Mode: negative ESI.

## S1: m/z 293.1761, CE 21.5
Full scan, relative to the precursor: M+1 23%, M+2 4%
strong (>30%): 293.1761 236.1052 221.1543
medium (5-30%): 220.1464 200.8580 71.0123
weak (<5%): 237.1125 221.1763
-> Ion formula C17H25O4-; adduct and structure open. It comes off at 3.3 min.
Peak assignments: 293.1761 C17H25O4- precursor; 236.1052 C13H16O4-•; 221.1543 C14H21O2- (C3H4O2 lost)

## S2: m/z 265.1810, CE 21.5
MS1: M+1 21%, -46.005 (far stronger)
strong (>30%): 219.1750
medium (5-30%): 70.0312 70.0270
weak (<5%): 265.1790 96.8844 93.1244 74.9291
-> Ion formula C16H25O3-; adduct and structure open. It comes off at 3.4 min.
Peak assignments: 265.1790 C16H25O3- precursor; 219.1750 C15H23O- (CH2O2 lost)

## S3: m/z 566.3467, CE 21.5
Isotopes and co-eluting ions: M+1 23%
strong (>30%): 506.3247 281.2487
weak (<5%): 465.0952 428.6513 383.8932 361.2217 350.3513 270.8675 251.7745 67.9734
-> Level 3: LPC 18:1 | C26H52NO7P | [M+HCOO]-. The chain is known only by its carbons and double bonds. It comes off at 3.3 min.
Peak assignments: 506.3247 C25H49NO7P- (C2H4O2 lost); 281.2487 C18H33O2-

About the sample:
Species: Solanum lycopersicum
Instrument: Thermo Q Exactive Plus Orbitrap
Preparation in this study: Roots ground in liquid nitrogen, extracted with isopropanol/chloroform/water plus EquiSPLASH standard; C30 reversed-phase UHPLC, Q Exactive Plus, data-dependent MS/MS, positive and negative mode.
Treatment: hypoxia (48 h waterlogging)
Strain: Moneymaker
Extract: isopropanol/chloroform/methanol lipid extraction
Method: C30 reversed phase, negative mode
Material: roots
Dataset: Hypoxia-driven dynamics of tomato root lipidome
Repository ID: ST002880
